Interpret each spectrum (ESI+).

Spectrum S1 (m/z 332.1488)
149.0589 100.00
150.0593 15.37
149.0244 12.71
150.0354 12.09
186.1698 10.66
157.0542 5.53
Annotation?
Diethylene glycol dibenzoate, O=C(OCCOCCOC(=O)c1ccccc1)c1ccccc1; C18H18O5, [M+NH4]+. No standard was run. Likely class: Benzene and substituted derivatives. (p = 0.94). Retention 153 s.
Chance of each structure for C18H18O5 [M+NH4]+: Diethylene glycol dibenzoate, O=C(OCCOCCOC(=O)c1ccccc1)c1ccccc1, p=0.94; not listed, p=0.06
Assigned peaks: 149.0244 C8H5O3+; 149.0589 C9H9O2+

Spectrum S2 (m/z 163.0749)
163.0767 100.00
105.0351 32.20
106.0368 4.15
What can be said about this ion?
The ion is C10H11O2+. (p = 1.00). Retention 155 s.
Chance of each structure: Allyl benzoate, C=CCOC(=O)c1ccccc1 as [M+H]+, p=0.38; Benzoylacetone, CC(=O)CC(=O)c1ccccc1 as [M+H]+, p=0.11; 3-hydroxypropyl benzoate, O=C(OCCCO)c1ccccc1 as [M+H-H2O]+, p=0.06; not listed, p=0.45
Assigned peaks: 105.0351 C7H5O+; 163.0767 precursor

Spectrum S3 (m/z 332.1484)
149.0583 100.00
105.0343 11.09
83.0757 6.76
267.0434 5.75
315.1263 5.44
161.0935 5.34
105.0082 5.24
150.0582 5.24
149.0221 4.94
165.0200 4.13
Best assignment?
Diethylene glycol dibenzoate, O=C(OCCOCCOC(=O)c1ccccc1)c1ccccc1; C18H18O5, [M+NH4]+. No standard was run. Likely class: Benzene and substituted derivatives. (p = 0.94). Retention 190 s.
Chance of each structure for C18H18O5 [M+NH4]+: Diethylene glycol dibenzoate, O=C(OCCOCCOC(=O)c1ccccc1)c1ccccc1, p=0.94; not listed, p=0.06
Assigned peaks: 105.0343 C7H5O+ benzoyl; 149.0221 C8H5O3+; 149.0583 C9H9O2+; 165.0200 C8H5O4+; 315.1263 C18H19O5+

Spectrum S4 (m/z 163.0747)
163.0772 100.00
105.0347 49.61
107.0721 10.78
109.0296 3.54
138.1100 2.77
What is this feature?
The ion is C10H11O2+. Possibly formed in the source. (p = 0.92). Retention 260 s.
Assigned peaks: 105.0347 C7H5O+; 109.0296 C6H5O2+; 163.0772 precursor

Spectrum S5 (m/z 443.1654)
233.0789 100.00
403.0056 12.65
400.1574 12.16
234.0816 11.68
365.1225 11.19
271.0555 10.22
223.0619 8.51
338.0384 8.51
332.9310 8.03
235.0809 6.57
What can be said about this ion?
The ion is C22H28NaO8+. (p = 0.97). Retention 271 s.
Assigned peaks: 223.0619 C11H11O5+; 271.0555 C13H12NaO5+

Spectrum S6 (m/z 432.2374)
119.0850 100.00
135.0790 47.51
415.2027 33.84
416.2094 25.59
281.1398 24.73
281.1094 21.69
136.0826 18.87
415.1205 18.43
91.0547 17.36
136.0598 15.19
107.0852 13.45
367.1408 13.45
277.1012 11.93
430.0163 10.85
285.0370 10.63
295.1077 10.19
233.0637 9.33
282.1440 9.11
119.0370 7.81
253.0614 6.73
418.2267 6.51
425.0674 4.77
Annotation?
The ion is C24H34NO6+. (p = 0.93). Retention 311 s.
Assigned peaks: 91.0547 C7H7+; 107.0852 C8H11+; 119.0850 C9H11+; 135.0790 C9H11O+; 136.0598 C4H10NO4+; 281.1398 C15H21O5+; 416.2094 C23H30NO6+; 418.2267 C23H32NO6+

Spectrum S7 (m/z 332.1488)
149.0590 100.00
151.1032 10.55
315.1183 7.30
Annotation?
The ion is C18H22NO5+. (p = 0.91). Retention 476 s.
Assigned peaks: 149.0590 C9H9O2+

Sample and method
Mass spectrometer: maXis
Study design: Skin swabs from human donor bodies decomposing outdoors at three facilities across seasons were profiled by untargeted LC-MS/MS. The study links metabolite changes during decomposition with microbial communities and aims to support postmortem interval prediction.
Sample: method: reverse phase C18, positive ESI, maXis II; run type: blank
Title: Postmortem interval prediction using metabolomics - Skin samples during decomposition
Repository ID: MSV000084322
